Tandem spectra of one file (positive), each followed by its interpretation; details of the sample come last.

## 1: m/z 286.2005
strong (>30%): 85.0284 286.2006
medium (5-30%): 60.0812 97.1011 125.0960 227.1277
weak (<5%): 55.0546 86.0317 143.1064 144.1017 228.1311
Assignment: Composition C15H28NO4+; not identified further. Class: Fatty Acyls. tR 3.3 min.
Peak formulas, by exact mass: m/z 286.2006 precursor | m/z 227.1277 C12H19O4+ loss of C3H9N | m/z 125.0960 C8H13O+ | m/z 97.1011 C7H13+ | m/z 85.0284 C4H5O2+ | m/z 60.0812 C3H10N+

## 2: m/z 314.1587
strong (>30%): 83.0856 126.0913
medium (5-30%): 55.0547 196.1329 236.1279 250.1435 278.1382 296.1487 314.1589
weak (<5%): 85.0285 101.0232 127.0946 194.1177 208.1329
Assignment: Composition C15H24NO6+; not identified further. Class: Carboxylic acids and derivatives. tR 3.3 min.
Peak formulas, by exact mass: m/z 314.1589 precursor | m/z 296.1487 C15H22NO5+ loss of H2O | m/z 278.1382 C15H20NO4+ loss of 2 H2O | m/z 250.1435 C14H20NO3+ loss of CH2O2 + H2O | m/z 236.1279 C13H18NO3+ loss of C2H6O3 | m/z 196.1329 C11H18NO2+ | m/z 126.0913 C7H12NO+ | m/z 83.0856 C6H11+ | m/z 55.0547 C4H7+

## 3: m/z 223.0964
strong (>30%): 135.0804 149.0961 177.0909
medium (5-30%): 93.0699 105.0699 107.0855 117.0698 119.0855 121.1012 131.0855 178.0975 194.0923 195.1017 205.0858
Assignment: C12H15O4+; most likely C12H14O4 as [M+H]+. No structure assigned. tR 3.3 min.
Peak formulas, by exact mass: m/z 205.0858 C12H13O3+ loss of H2O | m/z 195.1017 C11H15O3+ loss of CO | m/z 177.0909 C11H13O2+ loss of CH2O2 | m/z 149.0961 C10H13O+ loss of C2H2O3 | m/z 135.0804 C9H11O+ loss of C3H4O3 | m/z 131.0855 C10H11+ loss of C2H4O4 | m/z 121.1012 C9H13+ | m/z 119.0855 C9H11+ | m/z 117.0698 C9H9+ | m/z 107.0855 C8H11+ | m/z 105.0699 C8H9+ | m/z 93.0699 C7H9+

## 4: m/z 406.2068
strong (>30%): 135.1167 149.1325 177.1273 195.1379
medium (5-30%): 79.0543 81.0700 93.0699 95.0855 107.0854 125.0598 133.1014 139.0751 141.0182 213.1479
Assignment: Composition C18H32NO9+; not identified further. tR 3.3 min.
Peak formulas, by exact mass: m/z 213.1479 C12H21O3+ | m/z 195.1379 C12H19O2+ | m/z 177.1273 C12H17O+ | m/z 149.1325 C11H17+ | m/z 141.0182 C6H5O4+ | m/z 139.0751 C8H11O2+ | m/z 135.1167 C10H15+ | m/z 133.1014 C10H13+ | m/z 125.0598 C7H9O2+ | m/z 107.0854 C8H11+ | m/z 95.0855 C7H11+ | m/z 93.0699 C7H9+ | m/z 81.0700 C6H9+ | m/z 79.0543 C6H7+

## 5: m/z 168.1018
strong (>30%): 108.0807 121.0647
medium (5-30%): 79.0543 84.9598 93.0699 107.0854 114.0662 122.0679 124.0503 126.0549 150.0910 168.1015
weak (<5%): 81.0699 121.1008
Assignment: Composition C9H14NO2+; not identified further. tR 3.3 min.
Peak formulas, by exact mass: m/z 168.1015 precursor | m/z 150.0910 C9H12NO+ loss of H2O | m/z 126.0549 C6H8NO2+ loss of C3H6 | m/z 121.0647 C8H9O+ loss of CH5NO | m/z 108.0807 C7H10N+ loss of C2H4O2 | m/z 107.0854 C8H11+ loss of CH3NO2 | m/z 93.0699 C7H9+ loss of C2H5NO2 | m/z 81.0699 C6H9+ loss of C3H5NO2 | m/z 79.0543 C6H7+ loss of C3H7NO2

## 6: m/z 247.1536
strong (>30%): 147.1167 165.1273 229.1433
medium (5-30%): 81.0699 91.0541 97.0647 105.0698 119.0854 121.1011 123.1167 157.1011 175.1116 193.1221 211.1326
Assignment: C12H23O5+; most likely C12H22O5 as [M+H]+. No structure assigned. tR 3.3 min.
Peak formulas, by exact mass: m/z 229.1433 C12H21O4+ loss of H2O | m/z 211.1326 C12H19O3+ loss of 2 H2O | m/z 193.1221 C12H17O2+ loss of 3 H2O | m/z 175.1116 C12H15O+ loss of H8O4 | m/z 165.1273 C11H17O+ loss of CH6O4 | m/z 157.1011 C12H13+ loss of H10O5 | m/z 147.1167 C11H15+ | m/z 123.1167 C9H15+ | m/z 121.1011 C9H13+ | m/z 119.0854 C9H11+ | m/z 105.0698 C8H9+ | m/z 97.0647 C6H9O+ | m/z 91.0541 C7H7+ | m/z 81.0699 C6H9+
Structure candidates for C12H22O5 [M+H]+, most likely first: 3-hydroxydodecanedioic acid, O=C(O)CCCCCCCCC(O)CC(=O)O 43% | 6-hydroxydodecanedioic acid, O=C(O)CCCCCC(O)CCCCC(=O)O 8% | 5-hydroxydodecanedioic acid, O=C(O)CCCCCCC(O)CCCC(=O)O 5% | something else 44%

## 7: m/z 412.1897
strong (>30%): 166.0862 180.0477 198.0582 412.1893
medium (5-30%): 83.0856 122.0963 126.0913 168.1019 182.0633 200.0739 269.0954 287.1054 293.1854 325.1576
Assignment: Composition C19H30N3O5S+; not identified further. tR 3.4 min.
Peak formulas, by exact mass: m/z 412.1893 precursor | m/z 325.1576 C16H25N2O3S+ loss of C3H5NO2 | m/z 293.1854 C16H25N2O3+ | m/z 287.1054 C12H19N2O4S+ | m/z 269.0954 C12H17N2O3S+ | m/z 200.0739 C9H14NO2S+ | m/z 198.0582 C9H12NO2S+ | m/z 182.0633 C9H12NOS+ | m/z 180.0477 C9H10NOS+ | m/z 168.1019 C9H14NO2+ | m/z 166.0862 C9H12NO2+ | m/z 126.0913 C7H12NO+ | m/z 122.0963 C8H12N+ | m/z 83.0856 C6H11+

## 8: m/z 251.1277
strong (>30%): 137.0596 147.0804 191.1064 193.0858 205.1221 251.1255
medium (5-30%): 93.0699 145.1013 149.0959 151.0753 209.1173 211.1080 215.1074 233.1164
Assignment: Composition C14H19O4+; not identified further. tR 3.4 min.
Peak formulas, by exact mass: m/z 251.1255 precursor | m/z 233.1164 C14H17O3+ loss of H2O | m/z 215.1074 C14H15O2+ loss of 2 H2O | m/z 209.1173 C12H17O3+ loss of C2H2O | m/z 205.1221 C13H17O2+ loss of CH2O2 | m/z 193.0858 C11H13O3+ loss of C3H6O | m/z 191.1064 C12H15O2+ loss of C2H4O2 | m/z 151.0753 C9H11O2+ | m/z 149.0959 C10H13O+ | m/z 147.0804 C10H11O+ | m/z 145.1013 C11H13+ | m/z 137.0596 C8H9O2+ | m/z 93.0699 C7H9+

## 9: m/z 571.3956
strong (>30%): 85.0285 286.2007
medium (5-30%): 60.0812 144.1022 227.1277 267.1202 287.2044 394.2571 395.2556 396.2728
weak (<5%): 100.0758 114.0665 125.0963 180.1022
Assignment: Composition C30H55N2O8+; not identified further. Class: Fatty Acyls. tR 3.4 min.
Peak formulas, by exact mass: m/z 396.2728 C22H38NO5+ | m/z 395.2556 C21H35N2O5+ | m/z 394.2571 C22H36NO5+ | m/z 286.2007 C15H28NO4+ | m/z 227.1277 C12H19O4+ | m/z 144.1022 C7H14NO2+ | m/z 85.0285 C4H5O2+ | m/z 60.0812 C3H10N+

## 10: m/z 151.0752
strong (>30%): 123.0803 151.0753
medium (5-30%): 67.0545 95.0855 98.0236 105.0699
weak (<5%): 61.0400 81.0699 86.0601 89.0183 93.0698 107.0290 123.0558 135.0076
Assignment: Composition C9H11O2+; not identified further. tR 3.4 min.
Peak formulas, by exact mass: m/z 151.0753 precursor | m/z 123.0803 C8H11O+ loss of CO | m/z 105.0699 C8H9+ loss of CH2O2 | m/z 95.0855 C7H11+ loss of C2O2 | m/z 93.0698 C7H9+ loss of C2H2O2 | m/z 81.0699 C6H9+ loss of C3H2O2 | m/z 67.0545 C5H7+ loss of C4H4O2

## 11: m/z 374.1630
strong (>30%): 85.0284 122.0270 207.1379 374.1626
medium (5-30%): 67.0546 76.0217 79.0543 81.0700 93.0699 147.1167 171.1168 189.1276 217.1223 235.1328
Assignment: Composition C17H28NO6S+; not identified further. Class: Carboxylic acids and derivatives. tR 3.4 min.
Peak formulas, by exact mass: m/z 374.1626 precursor | m/z 235.1328 C14H19O3+ | m/z 217.1223 C14H17O2+ | m/z 207.1379 C13H19O2+ | m/z 189.1276 C13H17O+ | m/z 171.1168 C13H15+ | m/z 147.1167 C11H15+ | m/z 122.0270 C3H8NO2S+ | m/z 93.0699 C7H9+ | m/z 85.0284 C4H5O2+ | m/z 81.0700 C6H9+ | m/z 79.0543 C6H7+ | m/z 76.0217 C2H6NS+ | m/z 67.0546 C5H7+

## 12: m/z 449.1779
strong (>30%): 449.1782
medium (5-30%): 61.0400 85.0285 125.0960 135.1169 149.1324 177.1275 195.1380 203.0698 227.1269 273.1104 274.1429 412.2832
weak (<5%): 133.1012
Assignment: C21H30NaO9+; most likely C21H30O9 as [M+Na]+. No structure assigned. Another ion of the same compound would help confirm this. tR 3.4 min.
Peak formulas, by exact mass: m/z 449.1782 precursor | m/z 273.1104 C14H18NaO4+ | m/z 227.1269 C12H19O4+ | m/z 203.0698 C12H11O3+ | m/z 195.1380 C12H19O2+ | m/z 177.1275 C12H17O+ | m/z 149.1324 C11H17+ | m/z 135.1169 C10H15+ | m/z 133.1012 C10H13+ | m/z 125.0960 C8H13O+ | m/z 85.0285 C4H5O2+

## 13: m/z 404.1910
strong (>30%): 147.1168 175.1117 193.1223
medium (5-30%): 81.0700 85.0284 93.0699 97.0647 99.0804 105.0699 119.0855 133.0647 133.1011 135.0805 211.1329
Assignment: C18H30NO9+; most likely C18H26O9 as [M+NH4]+. No structure assigned. tR 3.4 min.
Peak formulas, by exact mass: m/z 211.1329 C12H19O3+ | m/z 193.1223 C12H17O2+ | m/z 175.1117 C12H15O+ | m/z 147.1168 C11H15+ | m/z 135.0805 C9H11O+ | m/z 133.1011 C10H13+ | m/z 133.0647 C9H9O+ | m/z 119.0855 C9H11+ | m/z 105.0699 C8H9+ | m/z 99.0804 C6H11O+ | m/z 97.0647 C6H9O+ | m/z 93.0699 C7H9+ | m/z 85.0284 C4H5O2+ | m/z 81.0700 C6H9+

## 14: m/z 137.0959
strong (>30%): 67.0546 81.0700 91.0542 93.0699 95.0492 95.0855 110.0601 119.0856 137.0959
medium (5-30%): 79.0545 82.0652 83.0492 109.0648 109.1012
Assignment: Composition C9H13O+; not identified further. tR 3.4 min.
Peak formulas, by exact mass: m/z 137.0959 precursor | m/z 119.0856 C9H11+ loss of H2O | m/z 109.1012 C8H13+ loss of CO | m/z 109.0648 C7H9O+ loss of C2H4 | m/z 95.0855 C7H11+ loss of C2H2O | m/z 95.0492 C6H7O+ loss of C3H6 | m/z 93.0699 C7H9+ loss of C2H4O | m/z 91.0542 C7H7+ loss of C2H6O | m/z 83.0492 C5H7O+ loss of C4H6 | m/z 81.0700 C6H9+ loss of C3H4O | m/z 79.0545 C6H7+ loss of C3H6O | m/z 67.0546 C5H7+ loss of C4H6O

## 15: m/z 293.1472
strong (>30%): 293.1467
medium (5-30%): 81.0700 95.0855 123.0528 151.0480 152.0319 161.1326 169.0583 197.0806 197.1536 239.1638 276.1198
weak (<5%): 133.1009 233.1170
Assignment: C13H22N2NaO4+; most likely C13H22N2O4 as [M+Na]+. No structure assigned. Class: Carboxylic acids and derivatives. tR 3.4 min.
Peak formulas, by exact mass: m/z 293.1467 precursor | m/z 276.1198 C13H19NNaO4+ loss of NH3 | m/z 197.1536 C12H21O2+ loss of CHN2NaO2 | m/z 197.0806 C10H13O4+ loss of C3H9N2Na | m/z 169.0583 C5H10N2NaO3+ | m/z 161.1326 C12H17+ | m/z 152.0319 C5H7NNaO3+ | m/z 151.0480 C5H8N2NaO2+ | m/z 133.1009 C10H13+ | m/z 123.0528 C4H8N2NaO+ | m/z 95.0855 C7H11+ | m/z 81.0700 C6H9+

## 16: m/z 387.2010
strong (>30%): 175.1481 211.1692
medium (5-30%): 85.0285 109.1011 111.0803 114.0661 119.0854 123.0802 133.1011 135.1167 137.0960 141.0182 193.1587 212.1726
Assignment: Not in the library, but it fragments like 2-Cyclohexen-1-one, 3-[3-(beta-D-glucopyranosyloxy)butyl]-2,4,4-trimethyl- (CC(CC=C1C(C)C(=O)CCC1(C)C)OC1OC(CO)C(O)C(O)C1O) offset by +13.9793 = +O -H2. (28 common, 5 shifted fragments) So [M+H]+ of C19H30O8. Likely change: CH2 oxidized to a carbonyl. Treat the relationship as a lead only. tR 3.4 min.
Peak formulas, by exact mass: m/z 211.1692 C13H23O2+ | m/z 193.1587 C13H21O+ | m/z 175.1481 C13H19+ | m/z 141.0182 C6H5O4+ | m/z 137.0960 C9H13O+ | m/z 135.1167 C10H15+ | m/z 133.1011 C10H13+ | m/z 123.0802 C8H11O+ | m/z 119.0854 C9H11+ | m/z 111.0803 C7H11O+ | m/z 109.1011 C8H13+ | m/z 85.0285 C4H5O2+

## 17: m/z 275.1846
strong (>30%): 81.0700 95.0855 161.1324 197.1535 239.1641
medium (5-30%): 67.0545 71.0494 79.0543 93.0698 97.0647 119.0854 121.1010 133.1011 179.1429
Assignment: C14H27O5+; most likely C14H26O5 as [M+H]+. No structure assigned. tR 3.5 min.
Peak formulas, by exact mass: m/z 239.1641 C14H23O3+ loss of 2 H2O | m/z 197.1535 C12H21O2+ loss of C2H6O3 | m/z 179.1429 C12H19O+ loss of C2H8O4 | m/z 161.1324 C12H17+ | m/z 133.1011 C10H13+ | m/z 121.1010 C9H13+ | m/z 119.0854 C9H11+ | m/z 97.0647 C6H9O+ | m/z 95.0855 C7H11+ | m/z 93.0698 C7H9+ | m/z 81.0700 C6H9+ | m/z 79.0543 C6H7+ | m/z 71.0494 C4H7O+ | m/z 67.0545 C5H7+

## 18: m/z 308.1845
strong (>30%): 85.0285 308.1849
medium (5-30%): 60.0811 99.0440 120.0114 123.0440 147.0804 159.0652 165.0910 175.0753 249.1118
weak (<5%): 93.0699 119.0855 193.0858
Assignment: Composition C17H26NO4+; not identified further. tR 3.5 min.
Peak formulas, by exact mass: m/z 308.1849 precursor | m/z 249.1118 C14H17O4+ loss of C3H9N | m/z 175.0753 C11H11O2+ | m/z 165.0910 C10H13O2+ | m/z 159.0652 C7H11O4+ | m/z 147.0804 C10H11O+ | m/z 123.0440 C7H7O2+ | m/z 99.0440 C5H7O2+ | m/z 93.0699 C7H9+ | m/z 85.0285 C4H5O2+ | m/z 60.0811 C3H10N+

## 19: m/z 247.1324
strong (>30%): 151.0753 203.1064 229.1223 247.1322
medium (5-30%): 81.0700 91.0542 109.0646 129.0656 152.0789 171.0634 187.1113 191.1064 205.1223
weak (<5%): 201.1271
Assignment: Composition C15H19O3+; not identified further. Class: Benzopyrans. tR 3.5 min.
Peak formulas, by exact mass: m/z 247.1322 precursor | m/z 229.1223 C15H17O2+ loss of H2O | m/z 205.1223 C13H17O2+ loss of C2H2O | m/z 203.1064 C13H15O2+ loss of C2H4O | m/z 201.1271 C14H17O+ loss of CH2O2 | m/z 191.1064 C12H15O2+ loss of C3H4O | m/z 187.1113 C13H15O+ loss of C2H4O2 | m/z 151.0753 C9H11O2+ loss of C6H8O | m/z 109.0646 C7H9O+ | m/z 91.0542 C7H7+ | m/z 81.0700 C6H9+

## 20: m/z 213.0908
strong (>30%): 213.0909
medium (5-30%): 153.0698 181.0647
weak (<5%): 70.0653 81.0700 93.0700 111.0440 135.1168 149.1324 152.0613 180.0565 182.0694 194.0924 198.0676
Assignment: Composition C14H13O2+; not identified further. tR 3.5 min.
Peak formulas, by exact mass: m/z 213.0909 precursor | m/z 198.0676 C13H10O2+• | m/z 181.0647 C13H9O+ loss of CH4O | m/z 180.0565 C13H8O+• | m/z 153.0698 C12H9+ loss of C2H4O2 | m/z 152.0613 C12H8+• | m/z 111.0440 C6H7O2+ | m/z 93.0700 C7H9+ | m/z 81.0700 C6H9+

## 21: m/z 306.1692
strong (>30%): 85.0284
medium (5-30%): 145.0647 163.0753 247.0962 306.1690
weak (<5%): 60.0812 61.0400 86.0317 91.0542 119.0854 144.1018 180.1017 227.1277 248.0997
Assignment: Composition C17H24NO4+; not identified further. tR 3.5 min.
Peak formulas, by exact mass: m/z 306.1690 precursor | m/z 247.0962 C14H15O4+ loss of C3H9N | m/z 180.1017 C10H14NO2+ | m/z 163.0753 C10H11O2+ | m/z 145.0647 C10H9O+ | m/z 85.0284 C4H5O2+ | m/z 60.0812 C3H10N+

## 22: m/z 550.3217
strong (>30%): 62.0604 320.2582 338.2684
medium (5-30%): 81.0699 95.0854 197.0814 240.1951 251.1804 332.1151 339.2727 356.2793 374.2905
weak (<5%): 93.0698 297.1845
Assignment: Composition C26H48NO11+; not identified further. tR 3.5 min.
Peak formulas, by exact mass: m/z 374.2905 C20H40NO5+ | m/z 356.2793 C20H38NO4+ | m/z 338.2684 C20H36NO3+ | m/z 320.2582 C20H34NO2+ | m/z 297.1845 C20H25O2+ | m/z 251.1804 C19H23+ | m/z 240.1951 C14H26NO2+ | m/z 197.0814 C10H13O4+ | m/z 95.0854 C7H11+ | m/z 93.0698 C7H9+ | m/z 81.0699 C6H9+ | m/z 62.0604 C2H8NO+

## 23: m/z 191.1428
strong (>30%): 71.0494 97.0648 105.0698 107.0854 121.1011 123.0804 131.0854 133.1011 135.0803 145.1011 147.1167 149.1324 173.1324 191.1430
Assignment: Composition C13H19O+; not identified further. tR 3.5 min.
Peak formulas, by exact mass: m/z 191.1430 precursor | m/z 173.1324 C13H17+ loss of H2O | m/z 149.1324 C11H17+ loss of C2H2O | m/z 147.1167 C11H15+ loss of C2H4O | m/z 145.1011 C11H13+ loss of C2H6O | m/z 135.0803 C9H11O+ loss of C4H8 | m/z 133.1011 C10H13+ loss of C3H6O | m/z 131.0854 C10H11+ loss of C3H8O | m/z 123.0804 C8H11O+ loss of C5H8 | m/z 121.1011 C9H13+ loss of C4H6O | m/z 107.0854 C8H11+ loss of C5H8O | m/z 105.0698 C8H9+ loss of C5H10O | m/z 97.0648 C6H9O+ loss of C7H10 | m/z 71.0494 C4H7O+

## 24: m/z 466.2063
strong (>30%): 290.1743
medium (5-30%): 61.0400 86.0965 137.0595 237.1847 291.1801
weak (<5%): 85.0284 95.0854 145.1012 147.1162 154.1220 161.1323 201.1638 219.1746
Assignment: C23H32NO9+; most likely C23H31NO9 as [M+H]+. No structure assigned. tR 3.6 min.
Peak formulas, by exact mass: m/z 290.1743 C17H24NO3+ | m/z 237.1847 C15H25O2+ | m/z 137.0595 C8H9O2+ | m/z 86.0965 C5H12N+

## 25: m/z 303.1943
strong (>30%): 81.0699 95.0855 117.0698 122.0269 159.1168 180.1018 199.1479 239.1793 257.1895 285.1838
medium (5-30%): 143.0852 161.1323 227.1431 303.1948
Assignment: Composition C19H27O3+; not identified further. tR 3.6 min.
Peak formulas, by exact mass: m/z 303.1948 precursor | m/z 285.1838 C19H25O2+ loss of H2O | m/z 257.1895 C18H25O+ loss of CH2O2 | m/z 239.1793 C18H23+ loss of CH2O2 + H2O | m/z 227.1431 C16H19O+ loss of C3H8O2 | m/z 199.1479 C15H19+ | m/z 161.1323 C12H17+ | m/z 159.1168 C12H15+ | m/z 143.0852 C11H11+ | m/z 117.0698 C9H9+ | m/z 95.0855 C7H11+ | m/z 81.0699 C6H9+

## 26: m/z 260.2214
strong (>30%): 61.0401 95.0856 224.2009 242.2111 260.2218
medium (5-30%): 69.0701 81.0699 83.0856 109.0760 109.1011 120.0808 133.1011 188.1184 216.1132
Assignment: Tentative composition C14H30NO3+. tR 3.6 min.
Peak formulas, by exact mass: m/z 260.2218 precursor | m/z 242.2111 C14H28NO2+ loss of H2O | m/z 224.2009 C14H26NO+ loss of 2 H2O | m/z 133.1011 C10H13+ | m/z 109.1011 C8H13+ | m/z 95.0856 C7H11+ | m/z 83.0856 C6H11+ | m/z 81.0699 C6H9+ | m/z 69.0701 C5H9+

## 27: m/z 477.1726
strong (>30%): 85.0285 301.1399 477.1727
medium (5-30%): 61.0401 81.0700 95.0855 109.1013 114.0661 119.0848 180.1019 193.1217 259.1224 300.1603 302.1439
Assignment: Composition C22H30NaO10+; not identified further. tR 3.7 min.
Peak formulas, by exact mass: m/z 477.1727 precursor | m/z 301.1399 C16H22NaO4+ | m/z 193.1217 C12H17O2+ | m/z 119.0848 C9H11+ | m/z 109.1013 C8H13+ | m/z 95.0855 C7H11+ | m/z 85.0285 C4H5O2+ | m/z 81.0700 C6H9+

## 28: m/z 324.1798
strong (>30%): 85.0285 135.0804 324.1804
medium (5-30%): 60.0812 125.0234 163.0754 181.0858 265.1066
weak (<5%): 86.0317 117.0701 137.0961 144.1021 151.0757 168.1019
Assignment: Composition C17H26NO5+; not identified further. tR 3.7 min.
Peak formulas, by exact mass: m/z 324.1804 precursor | m/z 265.1066 C14H17O5+ loss of C3H9N | m/z 181.0858 C10H13O3+ | m/z 163.0754 C10H11O2+ | m/z 135.0804 C9H11O+ | m/z 125.0234 C6H5O3+ | m/z 85.0285 C4H5O2+ | m/z 60.0812 C3H10N+

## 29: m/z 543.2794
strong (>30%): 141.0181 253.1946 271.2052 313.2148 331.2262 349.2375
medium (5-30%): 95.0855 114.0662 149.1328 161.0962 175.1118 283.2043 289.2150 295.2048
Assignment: C27H43O11+; most likely C27H42O11 as [M+H]+. No structure assigned. Class: Steroids and steroid derivatives. tR 3.7 min.
Peak formulas, by exact mass: m/z 349.2375 C21H33O4+ | m/z 331.2262 C21H31O3+ | m/z 313.2148 C21H29O2+ | m/z 295.2048 C21H27O+ | m/z 289.2150 C19H29O2+ | m/z 283.2043 C20H27O+ | m/z 271.2052 C19H27O+ | m/z 253.1946 C19H25+ | m/z 175.1118 C12H15O+ | m/z 161.0962 C11H13O+ | m/z 149.1328 C11H17+ | m/z 141.0181 C6H5O4+ | m/z 95.0855 C7H11+
Structure candidates for C27H42O11 [M+H]+, most likely first: CC12CCC(OC3OC(C(=O)O)C(O)C(O)C3O)CC1CCC1C2C(=O)CC2(C)C1CCC2(O)C(O)CO 16% | Cortolone-3-glucuronide, CC12CC(OC3OC(C(=O)O)C(O)C(O)C3O)CCC1CCC1C2C(=O)CC2(C)C1CCC2(O)C(O)CO 7% | CC12CCC(O)CC1CCC1C2C(O)CC2(C)C1CCC2(O)C(=O)COC1OC(C(=O)O)C(O)C(O)C1O 4% | something else 73%

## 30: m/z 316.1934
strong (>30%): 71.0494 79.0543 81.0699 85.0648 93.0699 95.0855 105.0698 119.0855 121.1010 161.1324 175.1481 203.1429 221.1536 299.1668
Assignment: Tentative composition C16H30NO3S+. tR 3.7 min.
Peak formulas, by exact mass: m/z 299.1668 C16H27O3S+ loss of NH3 | m/z 221.1536 C14H21O2+ loss of C2H9NOS | m/z 203.1429 C14H19O+ | m/z 175.1481 C13H19+ | m/z 161.1324 C12H17+ | m/z 121.1010 C9H13+ | m/z 119.0855 C9H11+ | m/z 105.0698 C8H9+ | m/z 95.0855 C7H11+ | m/z 93.0699 C7H9+ | m/z 85.0648 C5H9O+ | m/z 81.0699 C6H9+ | m/z 79.0543 C6H7+ | m/z 71.0494 C4H7O+

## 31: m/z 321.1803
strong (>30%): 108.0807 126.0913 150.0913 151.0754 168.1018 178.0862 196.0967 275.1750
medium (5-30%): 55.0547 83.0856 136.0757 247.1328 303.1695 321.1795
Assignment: C17H25N2O4+; most likely C17H24N2O4 as [M+H]+. No structure assigned. tR 3.7 min.
Peak formulas, by exact mass: m/z 321.1795 precursor | m/z 303.1695 C17H23N2O3+ loss of H2O | m/z 275.1750 C16H23N2O2+ loss of CH2O2 | m/z 247.1328 C15H19O3+ loss of C2H6N2O | m/z 196.0967 C10H14NO3+ | m/z 178.0862 C10H12NO2+ | m/z 168.1018 C9H14NO2+ | m/z 151.0754 C9H11O2+ | m/z 150.0913 C9H12NO+ | m/z 136.0757 C8H10NO+ | m/z 126.0913 C7H12NO+ | m/z 108.0807 C7H10N+ | m/z 83.0856 C6H11+ | m/z 55.0547 C4H7+

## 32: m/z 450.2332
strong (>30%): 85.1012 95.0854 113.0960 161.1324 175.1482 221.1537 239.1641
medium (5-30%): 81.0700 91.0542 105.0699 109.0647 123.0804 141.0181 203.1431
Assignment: C20H36NO10+; most likely C20H32O10 as [M+NH4]+. No structure assigned. tR 3.7 min.
Peak formulas, by exact mass: m/z 239.1641 C14H23O3+ | m/z 221.1537 C14H21O2+ | m/z 203.1431 C14H19O+ | m/z 175.1482 C13H19+ | m/z 161.1324 C12H17+ | m/z 141.0181 C6H5O4+ | m/z 123.0804 C8H11O+ | m/z 113.0960 C7H13O+ | m/z 109.0647 C7H9O+ | m/z 105.0699 C8H9+ | m/z 95.0854 C7H11+ | m/z 91.0542 C7H7+ | m/z 85.1012 C6H13+ | m/z 81.0700 C6H9+

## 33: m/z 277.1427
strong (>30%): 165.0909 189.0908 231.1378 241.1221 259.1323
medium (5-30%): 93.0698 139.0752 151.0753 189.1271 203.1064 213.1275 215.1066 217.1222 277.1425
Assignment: Composition C16H21O4+; not identified further. tR 3.7 min.
Peak formulas, by exact mass: m/z 277.1425 precursor | m/z 259.1323 C16H19O3+ loss of H2O | m/z 241.1221 C16H17O2+ loss of 2 H2O | m/z 231.1378 C15H19O2+ loss of CH2O2 | m/z 217.1222 C14H17O2+ loss of C2H4O2 | m/z 215.1066 C14H15O2+ loss of C2H6O2 | m/z 213.1275 C15H17O+ loss of CH2O2 + H2O | m/z 203.1064 C13H15O2+ loss of C3H6O2 | m/z 189.1271 C13H17O+ loss of C3H4O3 | m/z 189.0908 C12H13O2+ loss of C4H8O2 | m/z 165.0909 C10H13O2+ | m/z 151.0753 C9H11O2+ | m/z 139.0752 C8H11O2+ | m/z 93.0698 C7H9+

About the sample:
Source: Homo sapiens
Acquired on: Q Exactive
Material: urine
Method: C18 RP-UHPLC, positive mode, Q Exactive
Study: IIN - Seed Urine Data
